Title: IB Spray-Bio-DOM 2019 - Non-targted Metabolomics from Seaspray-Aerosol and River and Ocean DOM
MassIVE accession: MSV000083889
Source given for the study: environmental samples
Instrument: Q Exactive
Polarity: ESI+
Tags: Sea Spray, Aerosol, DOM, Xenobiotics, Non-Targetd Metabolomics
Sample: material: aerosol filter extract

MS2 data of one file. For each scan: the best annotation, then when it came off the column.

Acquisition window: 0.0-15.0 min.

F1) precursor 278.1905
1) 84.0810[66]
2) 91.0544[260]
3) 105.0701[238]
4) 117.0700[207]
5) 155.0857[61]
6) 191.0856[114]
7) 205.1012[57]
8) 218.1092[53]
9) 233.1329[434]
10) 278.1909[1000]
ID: Amitriptyline, C20H23N, [M+H]+, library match (level 2). SMILES CN(C)CCC=C1c2ccccc2CCc2ccccc21. (Benzenoids / Dibenzocycloheptenes). Retention time: 7.7 min.
Annotated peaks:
m/z 84.0810 C5H10N+ loss of C15H14
m/z 91.0544 C7H7+ benzyl/tropylium
m/z 105.0701 C8H9+ loss of C12H15N
m/z 117.0700 C9H9+ loss of C11H15N
m/z 155.0857 C12H11+ loss of C8H13N
m/z 191.0856 C15H11+ loss of C5H13N
m/z 205.1012 C16H13+ (piece *C=C1c2ccccc2CCc2ccccc21)
m/z 218.1092 C17H14+•
m/z 233.1329 C18H17+ loss of C2H7N
m/z 278.1909 C20H24N+ (precursor)

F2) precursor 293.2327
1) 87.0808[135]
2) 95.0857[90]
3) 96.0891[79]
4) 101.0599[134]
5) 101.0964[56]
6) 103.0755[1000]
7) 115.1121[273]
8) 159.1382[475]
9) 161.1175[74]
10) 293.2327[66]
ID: C15H33O5+; most likely C15H32O5 as [M+H]+. No structure assigned. Class: Organooxygen compounds. Confidence 0.97. Retention time: 8.0 min.
Annotated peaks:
m/z 87.0808 C5H11O+
m/z 95.0857 C7H11+ loss of C8H22O5
m/z 101.0599 C5H9O2+ loss of C10H24O3
m/z 101.0964 C6H13O+ loss of C9H20O4
m/z 103.0755 C5H11O2+ loss of C10H22O3
m/z 115.1121 C7H15O+ loss of C8H18O4
m/z 159.1382 C9H19O2+ loss of C6H14O3
m/z 161.1175 C8H17O3+ loss of C7H16O2
m/z 293.2327 C15H33O5+ (precursor)

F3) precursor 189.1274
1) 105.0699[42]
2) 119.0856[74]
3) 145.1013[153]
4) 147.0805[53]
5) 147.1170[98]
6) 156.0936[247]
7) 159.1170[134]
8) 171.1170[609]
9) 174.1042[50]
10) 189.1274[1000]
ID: Composition C13H17O+; not identified further. Confidence 1.00. Retention time: 7.2 min.
Annotated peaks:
m/z 105.0699 C8H9+ loss of C5H8O
m/z 119.0856 C9H11+ loss of C4H6O
m/z 145.1013 C11H13+ loss of C2H4O
m/z 147.0805 C10H11O+ loss of C3H6
m/z 147.1170 C11H15+ loss of C2H2O
m/z 156.0936 C12H12+•
m/z 159.1170 C12H15+ loss of CH2O
m/z 171.1170 C13H15+ loss of H2O
m/z 189.1274 C13H17O+ (precursor)

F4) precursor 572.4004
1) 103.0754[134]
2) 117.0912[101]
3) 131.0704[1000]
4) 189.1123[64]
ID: C27H58NO11+; most likely C27H54O11 as [M+NH4]+. No structure assigned. Class: Organooxygen compounds. Confidence 0.99. Retention time: 8.5 min.
Ranked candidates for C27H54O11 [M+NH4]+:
CC(O)COC(C)COC(C)COC(C)COC(C)COC(C)COC(C)COC(C)COC(C)C(=O)O (in silico) (0.21)
CC(O)COC(C)COC(C)COC(C)C(=O)OC(C)COC(C)COC(C)COC(C)COC(C)CO (0.06)
CC(O)COC(C)COC(C)COC(C)COC(C)COC(C)COC(C)COC(C)COCCC(=O)O (0.04)
not listed (0.69)
Annotated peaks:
m/z 103.0754 C5H11O2+
m/z 117.0912 C6H13O2+
m/z 131.0704 C6H11O3+
m/z 189.1123 C9H17O4+

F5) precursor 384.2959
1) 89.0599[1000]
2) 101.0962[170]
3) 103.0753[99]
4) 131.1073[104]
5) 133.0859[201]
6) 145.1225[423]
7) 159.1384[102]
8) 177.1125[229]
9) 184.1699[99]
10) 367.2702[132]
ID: C18H42NO7+; most likely C18H38O7 as [M+NH4]+. No structure assigned. Class: Organooxygen compounds. Confidence 0.98. Retention time: 7.3 min.
Annotated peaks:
m/z 89.0599 C4H9O2+
m/z 101.0962 C6H13O+
m/z 103.0753 C5H11O2+
m/z 131.1073 C7H15O2+
m/z 133.0859 C6H13O3+
m/z 145.1225 C8H17O2+
m/z 159.1384 C9H19O2+
m/z 177.1125 C8H17O4+
m/z 184.1699 C11H22NO+
m/z 367.2702 C18H39O7+ loss of NH3

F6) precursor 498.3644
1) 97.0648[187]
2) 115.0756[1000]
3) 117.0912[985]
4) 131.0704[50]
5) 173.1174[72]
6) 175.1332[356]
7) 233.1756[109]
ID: C24H52NO9+; most likely C24H48O9 as [M+NH4]+. No structure assigned. Confidence 0.92. Retention time: 7.9 min.
Annotated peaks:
m/z 97.0648 C6H9O+
m/z 115.0756 C6H11O2+
m/z 117.0912 C6H13O2+
m/z 131.0704 C6H11O3+
m/z 173.1174 C9H17O3+
m/z 175.1332 C9H19O3+
m/z 233.1756 C12H25O4+

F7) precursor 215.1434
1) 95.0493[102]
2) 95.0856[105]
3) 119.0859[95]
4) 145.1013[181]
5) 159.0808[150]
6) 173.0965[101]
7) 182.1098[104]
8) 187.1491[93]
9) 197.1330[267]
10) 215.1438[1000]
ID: Composition C15H19O+; not identified further. Class: Prenol lipids. Confidence 1.00. Retention time: 8.3 min.
Annotated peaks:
m/z 95.0493 C6H7O+ loss of C9H12
m/z 95.0856 C7H11+ loss of C8H8O
m/z 119.0859 C9H11+ loss of C6H8O
m/z 145.1013 C11H13+ loss of C4H6O
m/z 159.0808 C11H11O+ loss of C4H8
m/z 173.0965 C12H13O+ loss of C3H6
m/z 182.1098 C14H14+•
m/z 187.1491 C14H19+ loss of CO
m/z 197.1330 C15H17+ loss of H2O
m/z 215.1438 C15H19O+ (precursor)

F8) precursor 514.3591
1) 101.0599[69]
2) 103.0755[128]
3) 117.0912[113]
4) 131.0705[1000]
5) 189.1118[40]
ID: C24H52NO10+; most likely C24H48O10 as [M+NH4]+. No structure assigned. Class: Organooxygen compounds. Confidence 0.98. Retention time: 7.9 min.
Ranked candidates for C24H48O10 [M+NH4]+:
CC(O)COC(C)COC(C)COC(C)COC(C)COC(C)COC(C)COC(C)C(=O)O (in silico) (0.13)
CC(O)COC(C)COC(C)COC(C)COC(C)COC(C)COC(C)COCCC(=O)O (0.10)
CC(O)COC(C)COC(C)COC(C)C(=O)OC(C)COC(C)COC(C)COC(C)CO (0.04)
not listed (0.73)
Annotated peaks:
m/z 101.0599 C5H9O2+
m/z 103.0755 C5H11O2+
m/z 117.0912 C6H13O2+
m/z 131.0705 C6H11O3+
m/z 189.1118 C9H17O4+

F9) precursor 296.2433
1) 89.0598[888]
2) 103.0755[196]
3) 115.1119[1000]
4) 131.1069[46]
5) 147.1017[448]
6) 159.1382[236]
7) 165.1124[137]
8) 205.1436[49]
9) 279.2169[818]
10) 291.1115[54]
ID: C14H34NO5+; most likely C14H30O5 as [M+NH4]+. No structure assigned. Class: Organooxygen compounds. Confidence 0.97. Retention time: 7.1 min.
Ranked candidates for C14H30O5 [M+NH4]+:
CCCCOCCCOCCCOCCOCCO (in silico) (0.10)
CCCCOCC(C)OCC(C)OCCOCCO (in silico) (0.03)
not listed (0.87)
Annotated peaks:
m/z 89.0598 C4H9O2+
m/z 103.0755 C5H11O2+ loss of C9H23NO3
m/z 115.1119 C7H15O+ loss of C7H19NO4
m/z 131.1069 C7H15O2+ loss of C7H19NO3
m/z 147.1017 C7H15O3+ loss of C7H19NO2
m/z 159.1382 C9H19O2+ loss of C5H15NO3
m/z 165.1124 C7H17O4+ loss of C7H17NO
m/z 279.2169 C14H31O5+ loss of NH3

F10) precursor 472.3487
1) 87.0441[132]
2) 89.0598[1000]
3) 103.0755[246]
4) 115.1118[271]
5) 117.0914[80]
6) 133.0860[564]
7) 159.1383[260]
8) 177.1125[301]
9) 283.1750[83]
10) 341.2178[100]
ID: C22H50NO9+; most likely C22H46O9 as [M+NH4]+. No structure assigned. Class: Organooxygen compounds. Confidence 0.98. Retention time: 7.5 min.
Annotated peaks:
m/z 87.0441 C4H7O2+
m/z 89.0598 C4H9O2+
m/z 103.0755 C5H11O2+
m/z 115.1118 C7H15O+
m/z 117.0914 C6H13O2+
m/z 133.0860 C6H13O3+
m/z 159.1383 C9H19O2+
m/z 177.1125 C8H17O4+
m/z 283.1750 C12H27O7+ loss of C10H23NO2
m/z 341.2178 C15H33O8+ loss of C7H17NO

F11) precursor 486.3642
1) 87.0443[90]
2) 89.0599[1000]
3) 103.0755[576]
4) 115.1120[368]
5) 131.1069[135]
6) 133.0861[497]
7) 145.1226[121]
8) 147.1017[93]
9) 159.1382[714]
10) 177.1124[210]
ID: C23H52NO9+; most likely C23H48O9 as [M+NH4]+. No structure assigned. Class: Organooxygen compounds. Confidence 0.98. Retention time: 8.1 min.
Annotated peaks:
m/z 87.0443 C4H7O2+
m/z 89.0599 C4H9O2+
m/z 103.0755 C5H11O2+
m/z 115.1120 C7H15O+
m/z 131.1069 C7H15O2+
m/z 133.0861 C6H13O3+
m/z 145.1226 C8H17O2+
m/z 147.1017 C7H15O3+
m/z 159.1382 C9H19O2+
m/z 177.1124 C8H17O4+

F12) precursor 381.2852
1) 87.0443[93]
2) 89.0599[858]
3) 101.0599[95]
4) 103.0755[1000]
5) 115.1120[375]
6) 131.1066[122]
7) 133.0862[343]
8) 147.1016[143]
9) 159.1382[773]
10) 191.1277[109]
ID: C19H41O7+; most likely C19H40O7 as [M+H]+. No structure assigned. Class: Organooxygen compounds. Confidence 0.98. Retention time: 8.0 min.
Annotated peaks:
m/z 87.0443 C4H7O2+
m/z 89.0599 C4H9O2+
m/z 101.0599 C5H9O2+
m/z 103.0755 C5H11O2+
m/z 115.1120 C7H15O+
m/z 131.1066 C7H15O2+
m/z 133.0862 C6H13O3+
m/z 147.1016 C7H15O3+
m/z 159.1382 C9H19O2+
m/z 191.1277 C9H19O4+ loss of C10H22O3

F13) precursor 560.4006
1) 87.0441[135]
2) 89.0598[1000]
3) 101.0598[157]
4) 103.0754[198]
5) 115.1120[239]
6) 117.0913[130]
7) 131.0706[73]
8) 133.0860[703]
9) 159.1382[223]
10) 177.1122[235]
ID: C26H58NO11+; most likely C26H54O11 as [M+NH4]+. No structure assigned. Class: Organooxygen compounds. Confidence 0.99. Retention time: 7.7 min.
Annotated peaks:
m/z 87.0441 C4H7O2+
m/z 89.0598 C4H9O2+
m/z 101.0598 C5H9O2+
m/z 103.0754 C5H11O2+
m/z 115.1120 C7H15O+
m/z 117.0913 C6H13O2+
m/z 131.0706 C6H11O3+
m/z 133.0860 C6H13O3+
m/z 159.1382 C9H19O2+
m/z 177.1122 C8H17O4+

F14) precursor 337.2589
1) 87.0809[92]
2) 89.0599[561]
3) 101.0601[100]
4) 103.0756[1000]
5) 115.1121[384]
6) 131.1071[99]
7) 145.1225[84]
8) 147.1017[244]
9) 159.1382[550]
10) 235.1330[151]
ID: C17H37O6+; most likely C17H36O6 as [M+H]+. No structure assigned. Confidence 0.95. Retention time: 8.0 min.
Annotated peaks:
m/z 87.0809 C5H11O+
m/z 89.0599 C4H9O2+
m/z 101.0601 C5H9O2+
m/z 103.0756 C5H11O2+
m/z 115.1121 C7H15O+
m/z 131.1071 C7H15O2+
m/z 145.1225 C8H17O2+ loss of C9H20O4
m/z 147.1017 C7H15O3+ loss of C10H22O3
m/z 159.1382 C9H19O2+ loss of C8H18O4

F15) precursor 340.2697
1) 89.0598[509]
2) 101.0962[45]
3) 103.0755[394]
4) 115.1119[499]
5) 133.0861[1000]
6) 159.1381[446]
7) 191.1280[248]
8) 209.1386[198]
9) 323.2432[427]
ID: C16H38NO6+; most likely C16H34O6 as [M+NH4]+. No structure assigned. Class: Organooxygen compounds. Confidence 0.99. Retention time: 7.2 min.
Annotated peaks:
m/z 89.0598 C4H9O2+
m/z 101.0962 C6H13O+
m/z 103.0755 C5H11O2+
m/z 115.1119 C7H15O+
m/z 133.0861 C6H13O3+
m/z 159.1381 C9H19O2+ loss of C7H19NO4
m/z 209.1386 C9H21O5+ loss of C7H17NO
m/z 323.2432 C16H35O6+ loss of NH3

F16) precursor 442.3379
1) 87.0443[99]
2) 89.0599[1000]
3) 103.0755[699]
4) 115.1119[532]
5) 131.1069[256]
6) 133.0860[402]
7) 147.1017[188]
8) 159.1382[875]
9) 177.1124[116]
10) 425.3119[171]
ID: C21H48NO8+; most likely C21H44O8 as [M+NH4]+. No structure assigned. Class: Organooxygen compounds. Confidence 0.97. Retention time: 8.0 min.
Annotated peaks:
m/z 87.0443 C4H7O2+
m/z 89.0599 C4H9O2+
m/z 103.0755 C5H11O2+
m/z 115.1119 C7H15O+
m/z 131.1069 C7H15O2+
m/z 133.0860 C6H13O3+
m/z 147.1017 C7H15O3+
m/z 159.1382 C9H19O2+
m/z 177.1124 C8H17O4+
m/z 425.3119 C21H45O8+ loss of NH3

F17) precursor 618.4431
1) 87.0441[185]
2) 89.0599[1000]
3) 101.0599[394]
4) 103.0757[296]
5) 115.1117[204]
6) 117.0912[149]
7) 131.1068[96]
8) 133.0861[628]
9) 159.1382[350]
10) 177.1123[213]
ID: C29H64NO12+; most likely C29H60O12 as [M+NH4]+. No structure assigned. Class: Organooxygen compounds. Confidence 0.95. Retention time: 8.2 min.
Annotated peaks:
m/z 87.0441 C4H7O2+
m/z 89.0599 C4H9O2+
m/z 101.0599 C5H9O2+
m/z 103.0757 C5H11O2+
m/z 115.1117 C7H15O+
m/z 117.0912 C6H13O2+
m/z 131.1068 C7H15O2+
m/z 133.0861 C6H13O3+
m/z 159.1382 C9H19O2+
m/z 177.1123 C8H17O4+

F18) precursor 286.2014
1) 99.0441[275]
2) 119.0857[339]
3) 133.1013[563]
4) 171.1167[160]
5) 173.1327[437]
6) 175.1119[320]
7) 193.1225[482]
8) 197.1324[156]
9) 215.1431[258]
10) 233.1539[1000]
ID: Composition C15H28NO4+; not identified further. Confidence 1.00. Retention time: 7.1 min.
Annotated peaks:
m/z 99.0441 C5H7O2+ loss of C10H21NO2
m/z 119.0857 C9H11+ loss of C6H17NO4
m/z 133.1013 C10H13+ loss of C5H15NO4
m/z 171.1167 C13H15+ loss of C2H13NO4
m/z 173.1327 C13H17+ loss of C2H11NO4
m/z 175.1119 C12H15O+ loss of C3H13NO3
m/z 193.1225 C12H17O2+ loss of C3H11NO2
m/z 197.1324 C15H17+ loss of H11NO4
m/z 215.1431 C15H19O+ loss of H9NO3
m/z 233.1539 C15H21O2+ loss of 2 H2O + NH3

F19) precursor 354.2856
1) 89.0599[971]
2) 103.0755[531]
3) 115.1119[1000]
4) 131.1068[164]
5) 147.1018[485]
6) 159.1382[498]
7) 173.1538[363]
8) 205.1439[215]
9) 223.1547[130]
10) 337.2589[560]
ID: C17H40NO6+; most likely C17H36O6 as [M+NH4]+. No structure assigned. Confidence 0.98. Retention time: 8.1 min.
Annotated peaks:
m/z 89.0599 C4H9O2+
m/z 103.0755 C5H11O2+
m/z 115.1119 C7H15O+
m/z 131.1068 C7H15O2+
m/z 147.1018 C7H15O3+
m/z 159.1382 C9H19O2+ loss of C8H21NO4
m/z 173.1538 C10H21O2+ loss of C7H19NO4
m/z 223.1547 C10H23O5+ loss of C7H17NO
m/z 337.2589 C17H37O6+ loss of NH3

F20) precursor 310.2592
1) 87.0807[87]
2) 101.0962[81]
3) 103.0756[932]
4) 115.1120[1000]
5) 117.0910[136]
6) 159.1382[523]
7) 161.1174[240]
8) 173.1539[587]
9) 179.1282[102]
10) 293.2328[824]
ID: C15H36NO5+; most likely C15H32O5 as [M+NH4]+. No structure assigned. Class: Organooxygen compounds. Confidence 0.97. Retention time: 8.0 min.
Ranked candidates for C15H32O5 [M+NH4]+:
CCCCOCCCOCCCOCCOCCCO (in silico) (0.07)
CCCCOCCCOCCCOCCOCCOC (in silico) (0.04)
not listed (0.89)
Annotated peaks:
m/z 87.0807 C5H11O+
m/z 101.0962 C6H13O+
m/z 103.0756 C5H11O2+
m/z 115.1120 C7H15O+ loss of C8H21NO4
m/z 117.0910 C6H13O2+ loss of C9H23NO3
m/z 159.1382 C9H19O2+ loss of C6H17NO3
m/z 161.1174 C8H17O3+ loss of C7H19NO2
m/z 179.1282 C8H19O4+ loss of C7H17NO
m/z 293.2328 C15H33O5+ loss of NH3

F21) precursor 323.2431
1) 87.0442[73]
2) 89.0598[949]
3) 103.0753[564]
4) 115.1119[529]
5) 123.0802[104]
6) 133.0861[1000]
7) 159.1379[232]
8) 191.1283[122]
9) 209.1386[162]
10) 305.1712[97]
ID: C16H35O6+; most likely C16H34O6 as [M+H]+. No structure assigned. Class: Organooxygen compounds. Confidence 0.93. Retention time: 7.2 min.
Ranked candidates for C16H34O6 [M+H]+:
CCCCCOCCOCCOCCOCCOCCOC (0.17)
not listed (0.83)
Annotated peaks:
m/z 87.0442 C4H7O2+
m/z 89.0598 C4H9O2+
m/z 103.0753 C5H11O2+
m/z 115.1119 C7H15O+
m/z 123.0802 C8H11O+
m/z 133.0861 C6H13O3+ loss of C10H22O3
m/z 159.1379 C9H19O2+ loss of C7H16O4
m/z 191.1283 C9H19O4+ loss of C7H16O2
m/z 209.1386 C9H21O5+ loss of C7H14O

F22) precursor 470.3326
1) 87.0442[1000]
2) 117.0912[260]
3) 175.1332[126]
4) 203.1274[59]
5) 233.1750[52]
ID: C22H48NO9+; most likely C22H44O9 as [M+NH4]+. No structure assigned. Confidence 0.97. Retention time: 8.5 min.
Annotated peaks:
m/z 87.0442 C4H7O2+
m/z 117.0912 C6H13O2+
m/z 175.1332 C9H19O3+
m/z 203.1274 C10H19O4+
m/z 233.1750 C12H25O4+

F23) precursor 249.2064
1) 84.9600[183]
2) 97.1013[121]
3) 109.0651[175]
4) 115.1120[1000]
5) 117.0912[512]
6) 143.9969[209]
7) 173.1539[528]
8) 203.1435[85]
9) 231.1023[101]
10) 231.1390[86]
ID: C13H29O4+; most likely C13H28O4 as [M+H]+. No structure assigned. Class: Organooxygen compounds. Confidence 0.95. Retention time: 8.0 min.
Annotated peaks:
m/z 97.1013 C7H13+ loss of C6H16O4
m/z 109.0651 C7H9O+ loss of C6H20O3
m/z 115.1120 C7H15O+ loss of C6H14O3
m/z 117.0912 C6H13O2+ loss of C7H16O2
m/z 173.1539 C10H21O2+ loss of C3H8O2

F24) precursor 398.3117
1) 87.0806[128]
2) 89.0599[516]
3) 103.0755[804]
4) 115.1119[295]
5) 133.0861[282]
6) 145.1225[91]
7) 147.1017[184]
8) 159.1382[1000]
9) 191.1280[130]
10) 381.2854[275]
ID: C19H44NO7+; most likely C19H40O7 as [M+NH4]+. No structure assigned. Class: Organooxygen compounds. Confidence 0.98. Retention time: 8.0 min.
Annotated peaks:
m/z 87.0806 C5H11O+
m/z 89.0599 C4H9O2+
m/z 103.0755 C5H11O2+
m/z 115.1119 C7H15O+
m/z 133.0861 C6H13O3+
m/z 145.1225 C8H17O2+
m/z 147.1017 C7H15O3+
m/z 159.1382 C9H19O2+
m/z 191.1280 C9H19O4+
m/z 381.2854 C19H41O7+ loss of NH3

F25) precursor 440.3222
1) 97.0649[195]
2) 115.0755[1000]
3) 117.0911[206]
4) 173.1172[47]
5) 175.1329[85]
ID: C21H46NO8+; most likely C21H42O8 as [M+NH4]+. No structure assigned. Class: Organooxygen compounds. Confidence 0.99. Retention time: 7.3 min.
Ranked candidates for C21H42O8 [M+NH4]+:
CC(O)COC(C)COC(C)COC(C)COC(C)COC(C)COCC1CO1 (in silico) (0.13)
not listed (0.87)
Annotated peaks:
m/z 97.0649 C6H9O+
m/z 115.0755 C6H11O2+
m/z 117.0911 C6H13O2+
m/z 173.1172 C9H17O3+
m/z 175.1329 C9H19O3+

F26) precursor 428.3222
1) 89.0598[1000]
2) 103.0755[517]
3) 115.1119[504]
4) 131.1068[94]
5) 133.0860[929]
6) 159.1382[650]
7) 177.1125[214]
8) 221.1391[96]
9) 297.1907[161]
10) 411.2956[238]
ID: C20H46NO8+; most likely C20H42O8 as [M+NH4]+. No structure assigned. Class: Organooxygen compounds. Confidence 0.99. Retention time: 7.5 min.
Ranked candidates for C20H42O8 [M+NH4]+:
CCC(C)COCCOCCOCCOCCOCCOCCOCCOC (0.07)
CCCCCOCCOCCOCCOCCOCCOCCOCCOC (0.06)
not listed (0.87)
Annotated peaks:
m/z 89.0598 C4H9O2+
m/z 103.0755 C5H11O2+
m/z 115.1119 C7H15O+
m/z 131.1068 C7H15O2+
m/z 133.0860 C6H13O3+
m/z 159.1382 C9H19O2+
m/z 177.1125 C8H17O4+
m/z 221.1391 C10H21O5+
m/z 297.1907 C13H29O7+ loss of C7H17NO
m/z 411.2956 C20H43O8+ loss of NH3

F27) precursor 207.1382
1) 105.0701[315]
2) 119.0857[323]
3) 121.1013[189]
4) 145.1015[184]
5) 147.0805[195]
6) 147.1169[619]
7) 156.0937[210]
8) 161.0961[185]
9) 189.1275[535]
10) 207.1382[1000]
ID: C13H19O2+; most likely C13H18O2 as [M+H]+. No structure assigned. Confidence 0.77. Retention time: 7.3 min.
Ranked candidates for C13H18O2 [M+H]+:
CC1=CCC2(O1)C(C)=CC(=O)CC2(C)C (0.05)
4-Oxo-b-ionone, CC(=O)C=CC1=C(C)C(=O)CCC1(C)C (0.05)
3,5,5-trimethyl-4-[(E)-3-oxobut-1-enyl]cyclohex-2-en-1-one, CC(=O)C=CC1C(C)=CC(=O)CC1(C)C (0.05)
C=C1C=CCC(C)(C)C1(O)C=CC(C)=O (0.03)
not listed (0.82)
Annotated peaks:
m/z 105.0701 C8H9+ loss of C5H10O2
m/z 119.0857 C9H11+ loss of C4H8O2
m/z 121.1013 C9H13+ loss of C4H6O2
m/z 145.1015 C11H13+ loss of C2H6O2
m/z 147.0805 C10H11O+ loss of C3H8O
m/z 147.1169 C11H15+ loss of C2H4O2
m/z 156.0937 C12H12+•
m/z 161.0961 C11H13O+ loss of C2H6O
m/z 189.1275 C13H17O+ loss of H2O
m/z 207.1382 C13H19O2+ (precursor)

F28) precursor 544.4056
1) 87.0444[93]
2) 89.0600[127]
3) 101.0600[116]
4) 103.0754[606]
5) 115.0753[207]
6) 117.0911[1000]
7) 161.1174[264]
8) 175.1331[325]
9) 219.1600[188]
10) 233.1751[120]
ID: C26H58NO10+; most likely C26H54O10 as [M+NH4]+. No structure assigned. Confidence 0.99. Retention time: 7.6 min.
Ranked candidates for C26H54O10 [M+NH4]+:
CC(O)COC(C)COC(C)COC(C)COC(C)COC(C)COC(C)COC(C)COCCO (in silico) (0.15)
CCOCC(O)COC(C)COC(C)COC(C)COC(C)COC(C)COC(C)COC(C)CO (0.05)
CC(CO)OCC(C)OCC(C)OCC(C)OCC(C)OCC(C)OCC(C)OCC(C)OCCO (in silico) (0.05)
not listed (0.75)
Annotated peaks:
m/z 87.0444 C4H7O2+
m/z 89.0600 C4H9O2+
m/z 101.0600 C5H9O2+
m/z 103.0754 C5H11O2+
m/z 115.0753 C6H11O2+
m/z 117.0911 C6H13O2+
m/z 161.1174 C8H17O3+
m/z 175.1331 C9H19O3+
m/z 219.1600 C11H23O4+
m/z 233.1751 C12H25O4+

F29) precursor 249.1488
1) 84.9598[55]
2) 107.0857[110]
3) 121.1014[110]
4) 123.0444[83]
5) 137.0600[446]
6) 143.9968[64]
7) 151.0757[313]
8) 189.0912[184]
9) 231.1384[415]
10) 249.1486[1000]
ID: C15H21O3+; most likely C15H20O3 as [M+H]+. No structure assigned. Confidence 0.96. Retention time: 7.8 min.
Annotated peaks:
m/z 107.0857 C8H11+ loss of C7H10O3
m/z 121.1014 C9H13+ loss of C6H8O3
m/z 123.0444 C7H7O2+ loss of C8H14O
m/z 137.0600 C8H9O2+ loss of C7H12O
m/z 151.0757 C9H11O2+ loss of C6H10O
m/z 189.0912 C12H13O2+ loss of C3H8O
m/z 231.1384 C15H19O2+ loss of H2O
m/z 249.1486 C15H21O3+ (precursor)

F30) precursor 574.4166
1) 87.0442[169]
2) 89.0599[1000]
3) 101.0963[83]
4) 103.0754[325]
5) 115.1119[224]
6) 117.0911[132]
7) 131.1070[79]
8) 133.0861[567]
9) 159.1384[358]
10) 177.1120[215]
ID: C27H60NO11+; most likely C27H56O11 as [M+NH4]+. No structure assigned. Class: Organooxygen compounds. Confidence 0.98. Retention time: 8.1 min.
Annotated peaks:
m/z 87.0442 C4H7O2+
m/z 89.0599 C4H9O2+
m/z 101.0963 C6H13O+
m/z 103.0754 C5H11O2+
m/z 115.1119 C7H15O+
m/z 117.0911 C6H13O2+
m/z 131.1070 C7H15O2+
m/z 133.0861 C6H13O3+
m/z 159.1384 C9H19O2+
m/z 177.1120 C8H17O4+

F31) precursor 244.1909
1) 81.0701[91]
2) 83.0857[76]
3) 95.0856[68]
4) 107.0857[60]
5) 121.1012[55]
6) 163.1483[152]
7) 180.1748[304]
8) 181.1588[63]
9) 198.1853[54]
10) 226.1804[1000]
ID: C13H26NO3+; most likely C13H25NO3 as [M+H]+. No structure assigned. Class: Fatty Acyls. Confidence 0.99. Retention time: 7.4 min.
Ranked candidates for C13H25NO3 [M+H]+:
13-amino-13-oxotridecanoic acid, NC(=O)CCCCCCCCCCCC(=O)O (in silico) (0.21)
not listed (0.79)
Annotated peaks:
m/z 81.0701 C6H9+ loss of C7H17NO3
m/z 83.0857 C6H11+ loss of C7H15NO3
m/z 95.0856 C7H11+ loss of C6H15NO3
m/z 107.0857 C8H11+ loss of C5H15NO3
m/z 121.1012 C9H13+ loss of C4H13NO3
m/z 163.1483 C12H19+ loss of CH7NO3
m/z 180.1748 C12H22N+ loss of CH2O2 + H2O
m/z 181.1588 C12H21O+ loss of CH5NO2
m/z 198.1853 C12H24NO+ loss of CH2O2
m/z 226.1804 C13H24NO2+ loss of H2O

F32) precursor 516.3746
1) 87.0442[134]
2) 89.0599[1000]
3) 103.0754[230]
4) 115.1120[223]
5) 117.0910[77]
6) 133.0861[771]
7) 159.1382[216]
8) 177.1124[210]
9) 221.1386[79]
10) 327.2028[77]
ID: C24H54NO10+; most likely C24H50O10 as [M+NH4]+. No structure assigned. Class: Organooxygen compounds. Confidence 0.99. Retention time: 7.6 min.
Annotated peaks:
m/z 87.0442 C4H7O2+
m/z 89.0599 C4H9O2+
m/z 103.0754 C5H11O2+
m/z 115.1120 C7H15O+
m/z 117.0910 C6H13O2+
m/z 133.0861 C6H13O3+
m/z 159.1382 C9H19O2+
m/z 177.1124 C8H17O4+
m/z 221.1386 C10H21O5+
m/z 327.2028 C14H31O8+ loss of C10H23NO2

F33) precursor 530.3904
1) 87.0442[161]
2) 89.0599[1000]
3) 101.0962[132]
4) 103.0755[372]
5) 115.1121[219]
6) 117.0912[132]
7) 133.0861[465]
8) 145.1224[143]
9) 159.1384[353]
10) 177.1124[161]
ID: C25H56NO10+; most likely C25H52O10 as [M+NH4]+. No structure assigned. Class: Organooxygen compounds. Confidence 0.94. Retention time: 8.1 min.
Annotated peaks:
m/z 87.0442 C4H7O2+
m/z 89.0599 C4H9O2+
m/z 101.0962 C6H13O+
m/z 103.0755 C5H11O2+
m/z 115.1121 C7H15O+
m/z 117.0912 C6H13O2+
m/z 133.0861 C6H13O3+
m/z 145.1224 C8H17O2+
m/z 159.1384 C9H19O2+
m/z 177.1124 C8H17O4+

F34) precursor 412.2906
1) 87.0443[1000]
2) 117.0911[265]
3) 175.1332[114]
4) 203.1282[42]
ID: C19H42NO8+; most likely C19H38O8 as [M+NH4]+. No structure assigned. Confidence 0.97. Retention time: 7.7 min.
Ranked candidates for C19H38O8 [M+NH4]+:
CC(O)COC(C)COC(C)COC(C)COC(C)COC(C)COC=O (in silico) (0.14)
CC(COC(C)COC(C)COC(C)COC(C)COC(C)CO)OC=O (in silico) (0.06)
not listed (0.80)
Annotated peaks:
m/z 87.0443 C4H7O2+
m/z 117.0911 C6H13O2+
m/z 175.1332 C9H19O3+
m/z 203.1282 C10H19O4+

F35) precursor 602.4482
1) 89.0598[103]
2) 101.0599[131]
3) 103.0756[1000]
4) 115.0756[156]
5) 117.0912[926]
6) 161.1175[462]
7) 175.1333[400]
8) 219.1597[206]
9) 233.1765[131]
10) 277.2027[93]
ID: C29H64NO11+; most likely C29H60O11 as [M+NH4]+. No structure assigned. Confidence 0.97. Retention time: 8.3 min.
Annotated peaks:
m/z 89.0598 C4H9O2+
m/z 101.0599 C5H9O2+
m/z 103.0756 C5H11O2+
m/z 115.0756 C6H11O2+
m/z 117.0912 C6H13O2+
m/z 161.1175 C8H17O3+
m/z 175.1333 C9H19O3+
m/z 219.1597 C11H23O4+
